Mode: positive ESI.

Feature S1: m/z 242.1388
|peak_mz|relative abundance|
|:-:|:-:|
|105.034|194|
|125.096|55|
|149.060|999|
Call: Ion formula C12H20NO4+; adduct and structure open. Likely class: Benzene and substituted derivatives. Retention 7.6 min.
Peak formulas, by exact mass: 149.060 C9H9O2+ (C3H11NO2 lost); 125.096 C8H13O+ (C4H7NO3 lost); 105.034 C7H5O+ (C5H15NO3 lost)

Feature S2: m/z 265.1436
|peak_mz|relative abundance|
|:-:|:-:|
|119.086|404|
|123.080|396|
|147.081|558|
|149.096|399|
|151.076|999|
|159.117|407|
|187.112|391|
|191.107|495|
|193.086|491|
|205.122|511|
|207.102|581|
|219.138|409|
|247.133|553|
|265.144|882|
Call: Ion formula C15H21O4+; adduct and structure open. Retention 7.8 min.
Peak formulas, by exact mass: 265.144 precursor; 247.133 C15H19O3+ (H2O lost); 219.138 C14H19O2+ (CH2O2 lost); 207.102 C12H15O3+ (C3H6O lost); 205.122 C13H17O2+ (C2H4O2 lost); 193.086 C11H13O3+ (C4H8O lost); 191.107 C12H15O2+ (C3H6O2 lost); 187.112 C13H15O+ (C2H6O3 lost); 159.117 C12H15+ (C3H6O4 lost); 151.076 C9H11O2+ (C6H10O2 lost); 149.096 C10H13O+ (C5H8O3 lost); 147.081 C10H11O+ (C5H10O3 lost); 123.080 C8H11O+ (C7H10O3 lost); 119.086 C9H11+ (C6H10O4 lost)

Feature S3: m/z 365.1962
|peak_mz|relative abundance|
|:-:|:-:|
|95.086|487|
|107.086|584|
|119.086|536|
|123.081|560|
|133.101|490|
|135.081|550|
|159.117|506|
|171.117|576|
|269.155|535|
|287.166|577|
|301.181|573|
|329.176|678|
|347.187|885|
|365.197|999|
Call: Ion formula C20H29O6+; adduct and structure open. Retention 7.8 min.
Peak formulas, by exact mass: 365.197 precursor; 347.187 C20H27O5+ (H2O lost); 329.176 C20H25O4+ (2 H2O lost); 301.181 C19H25O3+ (CH2O2 + H2O lost); 287.166 C18H23O3+ (C2H6O3 lost); 269.155 C18H21O2+ (C2H8O4 lost); 171.117 C13H15+ (C7H14O6 lost); 159.117 C12H15+; 135.081 C9H11O+; 133.101 C10H13+; 123.081 C8H11O+; 119.086 C9H11+; 107.086 C8H11+; 95.086 C7H11+

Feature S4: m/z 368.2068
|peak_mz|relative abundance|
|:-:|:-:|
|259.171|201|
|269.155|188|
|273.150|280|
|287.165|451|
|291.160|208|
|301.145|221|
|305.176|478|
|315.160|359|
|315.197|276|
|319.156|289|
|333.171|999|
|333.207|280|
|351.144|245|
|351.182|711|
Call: C19H30NO6+; most likely C19H26O6 as [M+NH4]+. No structure assigned. Retention 7.7 min.
Peak formulas, by exact mass: 351.182 C19H27O6+ (NH3 lost); 333.171 C19H25O5+ (H2O + NH3 lost); 319.156 C18H23O5+ (CH7NO lost); 315.160 C19H23O4+ (2 H2O + NH3 lost); 305.176 C18H25O4+ (CH5NO2 lost); 301.145 C18H21O4+ (CH9NO2 lost); 291.160 C17H23O4+ (C2H7NO2 lost); 287.165 C18H23O3+ (CH7NO3 lost); 273.150 C17H21O3+ (C2H9NO3 lost); 269.155 C18H21O2+ (CH9NO4 lost); 259.171 C17H23O2+ (C2H7NO4 lost)

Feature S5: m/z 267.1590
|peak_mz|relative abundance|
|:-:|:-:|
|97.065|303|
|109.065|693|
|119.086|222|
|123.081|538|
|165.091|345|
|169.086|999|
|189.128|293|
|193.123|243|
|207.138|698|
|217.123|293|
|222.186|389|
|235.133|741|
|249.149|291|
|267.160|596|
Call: Ion formula C15H23O4+; adduct and structure open. Retention 7.9 min.
Peak formulas, by exact mass: 267.160 precursor; 249.149 C15H21O3+ (H2O lost); 235.133 C14H19O3+ (CH4O lost); 217.123 C14H17O2+ (CH6O2 lost); 207.138 C13H19O2+ (C2H4O2 lost); 193.123 C12H17O2+ (C3H6O2 lost); 189.128 C13H17O+ (C2H6O3 lost); 169.086 C9H13O3+ (C6H10O lost); 165.091 C10H13O2+ (C5H10O2 lost); 123.081 C8H11O+ (C7H12O3 lost); 119.086 C9H11+ (C6H12O4 lost); 109.065 C7H9O+ (C8H14O3 lost); 97.065 C6H9O+ (C9H14O3 lost)

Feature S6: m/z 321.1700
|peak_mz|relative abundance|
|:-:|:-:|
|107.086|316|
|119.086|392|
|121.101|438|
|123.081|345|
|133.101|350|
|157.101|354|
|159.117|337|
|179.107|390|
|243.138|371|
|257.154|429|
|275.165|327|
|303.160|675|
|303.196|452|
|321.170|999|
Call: Ion formula C18H25O5+; adduct and structure open. Retention 7.7 min.
Peak formulas, by exact mass: 321.170 precursor; 303.160 C18H23O4+ (H2O lost); 275.165 C17H23O3+ (CH2O2 lost); 257.154 C17H21O2+ (CH2O2 + H2O lost); 243.138 C16H19O2+ (C2H6O3 lost); 179.107 C11H15O2+ (C7H10O3 lost); 159.117 C12H15+ (C6H10O5 lost); 157.101 C12H13+ (C6H12O5 lost); 133.101 C10H13+ (C8H12O5 lost); 123.081 C8H11O+ (C10H14O4 lost); 121.101 C9H13+; 119.086 C9H11+; 107.086 C8H11+

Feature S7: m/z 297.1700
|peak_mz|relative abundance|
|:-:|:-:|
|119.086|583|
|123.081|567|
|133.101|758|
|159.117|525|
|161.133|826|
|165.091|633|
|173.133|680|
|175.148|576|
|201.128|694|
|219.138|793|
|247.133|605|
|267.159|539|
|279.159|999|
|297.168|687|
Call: Ion formula C16H25O5+; adduct and structure open. Retention 7.6 min.
Peak formulas, by exact mass: 297.168 precursor; 279.159 C16H23O4+ (H2O lost); 267.159 C15H23O4+ (CH2O lost); 247.133 C15H19O3+ (CH6O2 lost); 219.138 C14H19O2+ (C2H6O3 lost); 201.128 C14H17O+ (C2H8O4 lost); 175.148 C13H19+ (C3H6O5 lost); 173.133 C13H17+ (C3H8O5 lost); 165.091 C10H13O2+ (C6H12O3 lost); 161.133 C12H17+ (C4H8O5 lost); 159.117 C12H15+ (C4H10O5 lost); 133.101 C10H13+ (C6H12O5 lost); 123.081 C8H11O+ (C8H14O4 lost); 119.086 C9H11+ (C7H14O5 lost)

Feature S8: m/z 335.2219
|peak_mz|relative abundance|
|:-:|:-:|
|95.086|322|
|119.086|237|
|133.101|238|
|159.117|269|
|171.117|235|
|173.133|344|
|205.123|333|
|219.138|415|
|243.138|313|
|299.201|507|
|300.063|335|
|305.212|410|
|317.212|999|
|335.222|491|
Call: Ion formula C20H31O4+; adduct and structure open. Retention 8.1 min.
Peak formulas, by exact mass: 335.222 precursor; 317.212 C20H29O3+ (H2O lost); 305.212 C19H29O3+ (CH2O lost); 299.201 C20H27O2+ (2 H2O lost); 219.138 C14H19O2+ (C6H12O2 lost); 205.123 C13H17O2+ (C7H14O2 lost); 173.133 C13H17+ (C7H14O4 lost); 171.117 C13H15+ (C7H16O4 lost); 159.117 C12H15+ (C8H16O4 lost); 133.101 C10H13+; 119.086 C9H11+; 95.086 C7H11+

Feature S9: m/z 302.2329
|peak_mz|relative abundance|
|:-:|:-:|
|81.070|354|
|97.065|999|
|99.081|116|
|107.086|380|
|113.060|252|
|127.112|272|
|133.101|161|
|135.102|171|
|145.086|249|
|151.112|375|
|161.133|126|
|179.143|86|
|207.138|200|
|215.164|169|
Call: Ion formula C16H32NO4+; adduct and structure open. Retention 7.9 min.
Peak formulas, by exact mass: 215.164 C12H23O3+ (C4H9NO lost); 207.138 C13H19O2+ (C3H13NO2 lost); 161.133 C12H17+ (C4H15NO4 lost); 151.112 C10H15O+ (C6H17NO3 lost); 145.086 C7H13O3+ (C9H19NO lost); 135.102 C6H15O3+ (C10H17NO lost); 133.101 C10H13+ (C6H19NO4 lost); 127.112 C8H15O+ (C8H17NO3 lost); 113.060 C6H9O2+ (C10H23NO2 lost); 107.086 C8H11+ (C8H21NO4 lost); 99.081 C6H11O+; 97.065 C6H9O+; 81.070 C6H9+

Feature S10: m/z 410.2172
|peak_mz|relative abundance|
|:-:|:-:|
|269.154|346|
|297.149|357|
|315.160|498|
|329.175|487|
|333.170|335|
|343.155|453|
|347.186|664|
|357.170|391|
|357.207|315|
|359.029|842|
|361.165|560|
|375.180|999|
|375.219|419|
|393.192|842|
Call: C21H32NO7+; most likely C21H28O7 as [M+NH4]+. No structure assigned. Retention 8.1 min.
Peak formulas, by exact mass: 393.192 C21H29O7+ (NH3 lost); 375.180 C21H27O6+ (H2O + NH3 lost); 361.165 C20H25O6+ (CH7NO lost); 357.170 C21H25O5+ (2 H2O + NH3 lost); 347.186 C20H27O5+ (CH5NO2 lost); 343.155 C20H23O5+ (CH9NO2 lost); 333.170 C19H25O5+ (C2H7NO2 lost); 329.175 C20H25O4+ (CH7NO3 lost); 315.160 C19H23O4+ (C2H9NO3 lost); 297.149 C19H21O3+ (C2H11NO4 lost); 269.154 C18H21O2+ (C3H11NO5 lost)

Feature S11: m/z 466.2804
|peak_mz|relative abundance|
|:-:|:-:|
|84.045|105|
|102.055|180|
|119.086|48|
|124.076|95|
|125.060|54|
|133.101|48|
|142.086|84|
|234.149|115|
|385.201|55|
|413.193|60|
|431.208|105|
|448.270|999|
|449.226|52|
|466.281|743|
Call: Ion formula C25H40NO7+; adduct and structure open. Retention 7.6 min.
Peak formulas, by exact mass: 466.281 precursor; 448.270 C25H38NO6+ (H2O lost); 385.201 C23H29O5+ (C2H11NO2 lost); 234.149 C14H20NO2+; 142.086 C7H12NO2+; 133.101 C10H13+; 125.060 C7H9O2+; 124.076 C7H10NO+; 119.086 C9H11+; 102.055 C4H8NO2+; 84.045 C4H6NO+

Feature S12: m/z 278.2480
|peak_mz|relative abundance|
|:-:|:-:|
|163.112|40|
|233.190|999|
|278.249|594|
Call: Ion formula C18H32NO+; adduct and structure open. Likely class: Benzene and substituted derivatives. Retention 8.2 min.
Peak formulas, by exact mass: 278.249 precursor; 233.190 C16H25O+ (C2H7N lost); 163.112 C11H15O+ (C7H17N lost)

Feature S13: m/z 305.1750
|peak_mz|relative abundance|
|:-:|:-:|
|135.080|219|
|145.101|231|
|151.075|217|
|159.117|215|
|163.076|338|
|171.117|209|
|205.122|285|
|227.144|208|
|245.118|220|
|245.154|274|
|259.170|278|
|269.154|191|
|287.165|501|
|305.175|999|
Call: Ion formula C18H25O4+; adduct and structure open. Retention 8.1 min.
Peak formulas, by exact mass: 305.175 precursor; 287.165 C18H23O3+ (H2O lost); 269.154 C18H21O2+ (2 H2O lost); 259.170 C17H23O2+ (CH2O2 lost); 245.154 C16H21O2+ (C2H4O2 lost); 245.118 C15H17O3+ (C3H8O lost); 227.144 C16H19O+ (C2H6O3 lost); 205.122 C13H17O2+ (C5H8O2 lost); 171.117 C13H15+ (C5H10O4 lost); 163.076 C10H11O2+ (C8H14O2 lost); 159.117 C12H15+ (C6H10O4 lost); 151.075 C9H11O2+ (C9H14O2 lost); 145.101 C11H13+ (C7H12O4 lost); 135.080 C9H11O+ (C9H14O3 lost)

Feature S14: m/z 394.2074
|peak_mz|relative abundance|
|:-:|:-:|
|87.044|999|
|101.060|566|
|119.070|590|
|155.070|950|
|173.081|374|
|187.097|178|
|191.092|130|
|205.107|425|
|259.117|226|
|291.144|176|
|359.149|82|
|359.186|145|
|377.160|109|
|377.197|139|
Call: C17H32NO9+; most likely C17H28O9 as [M+NH4]+. No structure assigned. Likely class: Carboxylic acids and derivatives. Retention 7.6 min.
Peak formulas, by exact mass: 291.144 C13H23O7+ (C4H9NO2 lost); 259.117 C12H19O6+ (C5H13NO3 lost); 205.107 C9H17O5+ (C8H15NO4 lost); 191.092 C8H15O5+; 187.097 C9H15O4+; 173.081 C8H13O4+; 155.070 C8H11O3+; 119.070 C5H11O3+; 101.060 C5H9O2+; 87.044 C4H7O2+

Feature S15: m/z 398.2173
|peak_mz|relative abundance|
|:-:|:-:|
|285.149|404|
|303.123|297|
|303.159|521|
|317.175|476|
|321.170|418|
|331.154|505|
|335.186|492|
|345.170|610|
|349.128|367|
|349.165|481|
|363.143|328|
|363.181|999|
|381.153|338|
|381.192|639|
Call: C20H32NO7+; most likely C20H28O7 as [M+NH4]+. No structure assigned. Retention 7.5 min.
Peak formulas, by exact mass: 381.192 C20H29O7+ (NH3 lost); 363.181 C20H27O6+ (H2O + NH3 lost); 349.165 C19H25O6+ (CH7NO lost); 345.170 C20H25O5+ (2 H2O + NH3 lost); 335.186 C19H27O5+ (CH5NO2 lost); 331.154 C19H23O5+ (CH9NO2 lost); 321.170 C18H25O5+ (C2H7NO2 lost); 317.175 C19H25O4+ (CH7NO3 lost); 303.159 C18H23O4+ (C2H9NO3 lost); 303.123 C17H19O5+ (C3H13NO2 lost); 285.149 C18H21O3+ (C2H11NO4 lost)

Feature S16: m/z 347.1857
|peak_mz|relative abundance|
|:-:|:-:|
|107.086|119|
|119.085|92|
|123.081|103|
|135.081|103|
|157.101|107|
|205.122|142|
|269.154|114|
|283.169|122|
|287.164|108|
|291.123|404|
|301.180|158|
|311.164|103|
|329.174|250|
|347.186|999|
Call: Ion formula C20H27O5+; adduct and structure open. Retention 8.2 min.
Peak formulas, by exact mass: 347.186 precursor; 329.174 C20H25O4+ (H2O lost); 311.164 C20H23O3+ (2 H2O lost); 301.180 C19H25O3+ (CH2O2 lost); 291.123 C16H19O5+ (C4H8 lost); 287.164 C18H23O3+ (C2H4O2 lost); 283.169 C19H23O2+ (CH2O2 + H2O lost); 269.154 C18H21O2+ (C2H6O3 lost); 205.122 C13H17O2+ (C7H10O3 lost); 157.101 C12H13+ (C8H14O5 lost); 135.081 C9H11O+; 123.081 C8H11O+; 119.085 C9H11+; 107.086 C8H11+

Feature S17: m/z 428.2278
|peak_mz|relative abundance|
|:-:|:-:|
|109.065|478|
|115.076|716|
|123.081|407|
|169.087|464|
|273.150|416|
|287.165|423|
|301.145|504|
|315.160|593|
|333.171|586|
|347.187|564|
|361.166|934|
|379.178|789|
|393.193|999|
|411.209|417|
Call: Ion formula C21H34NO8+; adduct and structure open. Retention 8.0 min.
Peak formulas, by exact mass: 393.193 C21H29O7+ (H2O + NH3 lost); 361.166 C20H25O6+ (CH9NO2 lost); 347.187 C20H27O5+ (CH7NO3 lost); 333.171 C19H25O5+ (C2H9NO3 lost); 315.160 C19H23O4+ (C2H11NO4 lost); 301.145 C18H21O4+ (C3H13NO4 lost); 287.165 C18H23O3+ (C3H11NO5 lost); 169.087 C9H13O3+; 123.081 C8H11O+; 115.076 C6H11O2+; 109.065 C7H9O+

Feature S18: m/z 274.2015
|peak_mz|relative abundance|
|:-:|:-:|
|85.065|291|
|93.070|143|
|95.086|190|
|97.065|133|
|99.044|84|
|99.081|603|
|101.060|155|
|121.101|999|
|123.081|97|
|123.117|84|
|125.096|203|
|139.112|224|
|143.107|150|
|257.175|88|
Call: Ion formula C14H28NO4+; adduct and structure open. Retention 8.0 min.
Peak formulas, by exact mass: 257.175 C14H25O4+ (NH3 lost); 143.107 C8H15O2+ (C6H13NO2 lost); 139.112 C9H15O+ (C5H13NO3 lost); 125.096 C8H13O+ (C6H15NO3 lost); 123.117 C9H15+ (C5H13NO4 lost); 123.081 C8H11O+ (C6H17NO3 lost); 121.101 C9H13+ (C5H15NO4 lost); 101.060 C5H9O2+ (C9H19NO2 lost); 99.081 C6H11O+ (C8H17NO3 lost); 99.044 C5H7O2+ (C9H21NO2 lost); 97.065 C6H9O+ (C8H19NO3 lost); 95.086 C7H11+ (C7H17NO4 lost); 93.070 C7H9+ (C7H19NO4 lost); 85.065 C5H9O+ (C9H19NO3 lost)

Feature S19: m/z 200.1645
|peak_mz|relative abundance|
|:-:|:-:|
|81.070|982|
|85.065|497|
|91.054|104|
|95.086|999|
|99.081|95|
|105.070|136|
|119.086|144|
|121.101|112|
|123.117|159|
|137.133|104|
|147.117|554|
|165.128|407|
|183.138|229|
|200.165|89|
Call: Ion formula C11H22NO2+; adduct and structure open. Retention 7.8 min.
Peak formulas, by exact mass: 200.165 precursor; 183.138 C11H19O2+ (NH3 lost); 165.128 C11H17O+ (H2O + NH3 lost); 147.117 C11H15+ (2 H2O + NH3 lost); 137.133 C10H17+ (CH5NO2 lost); 123.117 C9H15+ (C2H7NO2 lost); 121.101 C9H13+ (C2H9NO2 lost); 119.086 C9H11+ (C2H11NO2 lost); 105.070 C8H9+ (C3H13NO2 lost); 99.081 C6H11O+ (C5H11NO lost); 95.086 C7H11+ (C4H11NO2 lost); 91.054 C7H7+ (C4H15NO2 lost); 85.065 C5H9O+ (C6H13NO lost); 81.070 C6H9+ (C5H13NO2 lost)

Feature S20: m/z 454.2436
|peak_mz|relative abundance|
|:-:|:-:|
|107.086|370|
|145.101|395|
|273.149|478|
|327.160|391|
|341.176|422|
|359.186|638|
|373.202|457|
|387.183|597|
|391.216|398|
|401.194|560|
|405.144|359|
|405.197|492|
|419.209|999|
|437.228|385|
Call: C23H36NO8+; most likely C23H32O8 as [M+NH4]+. No structure assigned. Retention 8.1 min.
Peak formulas, by exact mass: 419.209 C23H31O7+ (H2O + NH3 lost); 373.202 C22H29O5+ (CH7NO3 lost); 359.186 C21H27O5+ (C2H9NO3 lost); 341.176 C21H25O4+ (C2H11NO4 lost); 327.160 C20H23O4+ (C3H13NO4 lost); 273.149 C17H21O3+ (C6H15NO5 lost); 145.101 C11H13+; 107.086 C8H11+

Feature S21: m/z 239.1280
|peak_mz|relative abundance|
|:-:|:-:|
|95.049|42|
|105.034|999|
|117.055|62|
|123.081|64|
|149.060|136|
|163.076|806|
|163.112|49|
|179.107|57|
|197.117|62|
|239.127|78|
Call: C13H19O4+; most likely C13H18O4 as [M+H]+. No structure assigned. Likely class: Benzene and substituted derivatives. Retention 7.7 min.
Peak formulas, by exact mass: 239.127 precursor; 197.117 C11H17O3+ (C2H2O lost); 179.107 C11H15O2+ (C2H4O2 lost); 163.112 C11H15O+ (C2H4O3 lost); 163.076 C10H11O2+ (C3H8O2 lost); 149.060 C9H9O2+ (C4H10O2 lost); 123.081 C8H11O+ (C5H8O3 lost); 117.055 C5H9O3+ (C8H10O lost); 105.034 C7H5O+ (C6H14O3 lost); 95.049 C6H7O+ (C7H12O3 lost)

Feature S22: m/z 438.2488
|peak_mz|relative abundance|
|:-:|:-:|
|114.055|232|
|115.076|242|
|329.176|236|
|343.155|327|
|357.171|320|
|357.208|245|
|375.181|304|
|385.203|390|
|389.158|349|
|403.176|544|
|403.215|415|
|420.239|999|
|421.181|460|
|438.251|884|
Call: Ion formula C23H36NO7+; adduct and structure open. Retention 7.7 min.
Peak formulas, by exact mass: 438.251 precursor; 420.239 C23H34NO6+ (H2O lost); 375.181 C21H27O6+ (C2H9NO lost); 357.171 C21H25O5+ (C2H11NO2 lost); 343.155 C20H23O5+ (C3H13NO2 lost); 329.176 C20H25O4+ (C3H11NO3 lost); 115.076 C6H11O2+

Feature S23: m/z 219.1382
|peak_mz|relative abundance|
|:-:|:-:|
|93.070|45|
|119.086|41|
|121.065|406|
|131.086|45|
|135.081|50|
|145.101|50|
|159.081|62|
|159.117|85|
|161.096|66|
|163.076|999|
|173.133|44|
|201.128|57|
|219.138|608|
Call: Ion formula C14H19O2+; adduct and structure open. Retention 8.1 min.
Peak formulas, by exact mass: 219.138 precursor; 201.128 C14H17O+ (H2O lost); 173.133 C13H17+ (CH2O2 lost); 163.076 C10H11O2+ (C4H8 lost); 161.096 C11H13O+ (C3H6O lost); 159.117 C12H15+ (C2H4O2 lost); 159.081 C11H11O+ (C3H8O lost); 145.101 C11H13+ (C3H6O2 lost); 135.081 C9H11O+ (C5H8O lost); 131.086 C10H11+ (C4H8O2 lost); 121.065 C8H9O+ (C6H10O lost); 119.086 C9H11+ (C5H8O2 lost); 93.070 C7H9+ (C7H10O2 lost)

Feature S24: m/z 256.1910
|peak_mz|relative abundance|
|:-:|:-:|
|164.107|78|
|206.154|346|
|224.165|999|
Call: C14H26NO3+; most likely C14H25NO3 as [M+H]+. No structure assigned. Retention 8.1 min.
Peak formulas, by exact mass: 224.165 C13H22NO2+ (CH4O lost); 206.154 C13H20NO+ (CH6O2 lost)

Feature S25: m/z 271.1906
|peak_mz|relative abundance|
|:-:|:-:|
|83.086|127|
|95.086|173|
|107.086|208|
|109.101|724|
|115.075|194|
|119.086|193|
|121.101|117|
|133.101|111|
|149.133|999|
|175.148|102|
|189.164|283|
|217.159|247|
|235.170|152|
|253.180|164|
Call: C15H27O4+; most likely C15H26O4 as [M+H]+. No structure assigned. Retention 7.8 min.
Peak formulas, by exact mass: 253.180 C15H25O3+ (H2O lost); 235.170 C15H23O2+ (2 H2O lost); 217.159 C15H21O+ (3 H2O lost); 189.164 C14H21+ (CH6O4 lost); 175.148 C13H19+ (C2H8O4 lost); 149.133 C11H17+ (C4H10O4 lost); 133.101 C10H13+ (C5H14O4 lost); 121.101 C9H13+ (C6H14O4 lost); 119.086 C9H11+ (C6H16O4 lost); 115.075 C6H11O2+ (C9H16O2 lost); 109.101 C8H13+ (C7H14O4 lost); 107.086 C8H11+ (C7H16O4 lost); 95.086 C7H11+ (C8H16O4 lost); 83.086 C6H11+ (C9H16O4 lost)

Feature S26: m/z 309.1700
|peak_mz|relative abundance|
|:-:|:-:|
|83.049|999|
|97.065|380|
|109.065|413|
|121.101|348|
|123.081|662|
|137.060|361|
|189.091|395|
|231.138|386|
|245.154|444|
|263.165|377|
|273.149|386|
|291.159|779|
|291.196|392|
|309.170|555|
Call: Ion formula C17H25O5+; adduct and structure open. Retention 7.7 min.
Peak formulas, by exact mass: 309.170 precursor; 291.159 C17H23O4+ (H2O lost); 273.149 C17H21O3+ (2 H2O lost); 263.165 C16H23O3+ (CH2O2 lost); 245.154 C16H21O2+ (CH2O2 + H2O lost); 231.138 C15H19O2+ (C2H6O3 lost); 189.091 C12H13O2+ (C5H12O3 lost); 137.060 C8H9O2+ (C9H16O3 lost); 123.081 C8H11O+ (C9H14O4 lost); 121.101 C9H13+ (C8H12O5 lost); 109.065 C7H9O+; 97.065 C6H9O+; 83.049 C5H7O+

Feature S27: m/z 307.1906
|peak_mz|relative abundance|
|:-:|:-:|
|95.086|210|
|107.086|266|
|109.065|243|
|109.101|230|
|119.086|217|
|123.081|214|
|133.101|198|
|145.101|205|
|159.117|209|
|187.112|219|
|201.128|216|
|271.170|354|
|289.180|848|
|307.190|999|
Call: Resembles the [M+H]+ spectrum of parthenolide (C=C1C(=O)OC2C1CCC(C)=CCCC1(C)OC21, m/z 249.1485); the precursor differs by +C3H6O. (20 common, 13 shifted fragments) So [M+H]+ of C18H26O4. The link is tentative. Retention 8.0 min.
Peak formulas, by exact mass: 307.190 precursor; 289.180 C18H25O3+ (H2O lost); 271.170 C18H23O2+ (2 H2O lost); 201.128 C14H17O+ (C4H10O3 lost); 187.112 C13H15O+ (C5H12O3 lost); 159.117 C12H15+ (C6H12O4 lost); 145.101 C11H13+ (C7H14O4 lost); 133.101 C10H13+ (C8H14O4 lost); 123.081 C8H11O+ (C10H16O3 lost); 119.086 C9H11+ (C9H16O4 lost); 109.101 C8H13+ (C10H14O4 lost); 109.065 C7H9O+ (C11H18O3 lost); 107.086 C8H11+; 95.086 C7H11+

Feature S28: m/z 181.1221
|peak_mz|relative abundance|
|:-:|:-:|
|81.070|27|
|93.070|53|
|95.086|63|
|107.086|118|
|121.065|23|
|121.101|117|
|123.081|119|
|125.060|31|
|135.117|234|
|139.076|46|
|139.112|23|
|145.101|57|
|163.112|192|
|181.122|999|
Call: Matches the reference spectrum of Dihydroactinidiolide. Formula C11H16O2, ion [M+H]+, structure C1CCC2(C)OC(=O)C=C2C1(C)C. Regioisomers cannot be ruled out by MS2. (Benzofurans). Retention 8.0 min.
Peak formulas, by exact mass: 181.122 precursor; 163.112 C11H15O+ (H2O lost); 145.101 C11H13+ (2 H2O lost); 139.076 C8H11O2+ (C3H6 lost); 135.117 C10H15+ (CH2O2 lost); 125.060 C7H9O2+ (C4H8 lost); 123.081 C8H11O+ (C3H6O lost); 121.101 C9H13+ (C2H4O2 lost); 121.065 C8H9O+ (C3H8O lost); 107.086 C8H11+ (C3H6O2 lost); 95.086 C7H11+ (C4H6O2 lost); 93.070 C7H9+ (C4H8O2 lost); 81.070 C6H9+ (C5H8O2 lost)

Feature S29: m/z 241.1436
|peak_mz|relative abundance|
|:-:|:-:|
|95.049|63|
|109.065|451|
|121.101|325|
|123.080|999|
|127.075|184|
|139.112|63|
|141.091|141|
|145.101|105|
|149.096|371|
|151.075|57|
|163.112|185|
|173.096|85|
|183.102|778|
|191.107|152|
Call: Ion formula C13H21O4+; adduct and structure open. Retention 7.9 min.
Peak formulas, by exact mass: 191.107 C12H15O2+ (CH6O2 lost); 183.102 C10H15O3+ (C3H6O lost); 173.096 C12H13O+ (CH8O3 lost); 163.112 C11H15O+ (C2H6O3 lost); 151.075 C9H11O2+ (C4H10O2 lost); 149.096 C10H13O+ (C3H8O3 lost); 145.101 C11H13+ (C2H8O4 lost); 141.091 C8H13O2+ (C5H8O2 lost); 139.112 C9H15O+ (C4H6O3 lost); 127.075 C7H11O2+ (C6H10O2 lost); 123.080 C8H11O+ (C5H10O3 lost); 121.101 C9H13+ (C4H8O4 lost); 109.065 C7H9O+ (C6H12O3 lost); 95.049 C6H7O+ (C7H14O3 lost)

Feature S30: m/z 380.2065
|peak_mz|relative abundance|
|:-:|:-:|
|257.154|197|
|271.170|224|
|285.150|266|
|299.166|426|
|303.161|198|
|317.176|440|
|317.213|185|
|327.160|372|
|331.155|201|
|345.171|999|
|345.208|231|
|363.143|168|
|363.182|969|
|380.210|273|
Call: C20H30NO6+; most likely C20H26O6 as [M+NH4]+. No structure assigned. Retention 7.9 min.
Peak formulas, by exact mass: 380.210 precursor; 363.182 C20H27O6+ (NH3 lost); 345.171 C20H25O5+ (H2O + NH3 lost); 331.155 C19H23O5+ (CH7NO lost); 327.160 C20H23O4+ (2 H2O + NH3 lost); 317.176 C19H25O4+ (CH5NO2 lost); 303.161 C18H23O4+ (C2H7NO2 lost); 299.166 C19H23O3+ (CH7NO3 lost); 285.150 C18H21O3+ (C2H9NO3 lost); 271.170 C18H23O2+ (C2H7NO4 lost); 257.154 C17H21O2+ (C3H9NO4 lost)

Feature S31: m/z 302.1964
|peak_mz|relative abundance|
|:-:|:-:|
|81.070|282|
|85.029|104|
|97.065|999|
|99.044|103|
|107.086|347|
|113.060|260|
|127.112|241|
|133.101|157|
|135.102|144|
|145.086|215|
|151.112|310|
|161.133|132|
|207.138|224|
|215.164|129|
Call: Ion formula C15H28NO5+; adduct and structure open. Retention 7.9 min.
Peak formulas, by exact mass: 215.164 C12H23O3+ (C3H5NO2 lost); 207.138 C13H19O2+ (C2H9NO3 lost); 161.133 C12H17+ (C3H11NO5 lost); 151.112 C10H15O+ (C5H13NO4 lost); 145.086 C7H13O3+ (C8H15NO2 lost); 135.102 C6H15O3+ (C9H13NO2 lost); 133.101 C10H13+ (C5H15NO5 lost); 127.112 C8H15O+ (C7H13NO4 lost); 113.060 C6H9O2+ (C9H19NO3 lost); 107.086 C8H11+ (C7H17NO5 lost); 99.044 C5H7O2+; 97.065 C6H9O+; 85.029 C4H5O2+; 81.070 C6H9+

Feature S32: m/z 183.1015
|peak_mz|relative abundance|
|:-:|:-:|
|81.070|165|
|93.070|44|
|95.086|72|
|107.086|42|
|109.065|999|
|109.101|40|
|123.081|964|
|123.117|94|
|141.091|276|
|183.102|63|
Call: Ion formula C10H15O3+; adduct and structure open. Possibly an in-source product of S29. Retention 7.9 min.
Peak formulas, by exact mass: 183.102 precursor; 141.091 C8H13O2+ (C2H2O lost); 123.081 C8H11O+ (C2H4O2 lost); 109.101 C8H13+ (C2H2O3 lost); 109.065 C7H9O+ (C3H6O2 lost); 107.086 C8H11+ (C2H4O3 lost); 95.086 C7H11+ (C3H4O3 lost); 93.070 C7H9+ (C3H6O3 lost); 81.070 C6H9+ (C4H6O3 lost)

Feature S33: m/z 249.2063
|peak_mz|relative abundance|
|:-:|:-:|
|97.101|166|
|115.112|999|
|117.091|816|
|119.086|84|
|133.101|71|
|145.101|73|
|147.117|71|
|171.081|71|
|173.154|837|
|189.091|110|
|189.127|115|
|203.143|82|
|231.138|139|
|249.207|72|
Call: C13H29O4+; most likely C13H28O4 as [M+H]+. No structure assigned. Likely class: Organooxygen compounds. Retention 8.2 min.
Peak formulas, by exact mass: 249.207 precursor; 173.154 C10H21O2+ (C3H8O2 lost); 147.117 C11H15+ (C2H14O4 lost); 133.101 C10H13+ (C3H16O4 lost); 119.086 C9H11+ (C4H18O4 lost); 117.091 C6H13O2+ (C7H16O2 lost); 115.112 C7H15O+ (C6H14O3 lost); 97.101 C7H13+ (C6H16O4 lost)

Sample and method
Source given for the study: environmental samples
Acquired on: Q Exactive
Study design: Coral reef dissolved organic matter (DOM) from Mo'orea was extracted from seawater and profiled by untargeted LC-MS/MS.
Setting: coral reef, Mo'orea
Material: seawater DOM (PPL extract)
Method: Q Exactive LC-MS/MS, PPL extract
Study: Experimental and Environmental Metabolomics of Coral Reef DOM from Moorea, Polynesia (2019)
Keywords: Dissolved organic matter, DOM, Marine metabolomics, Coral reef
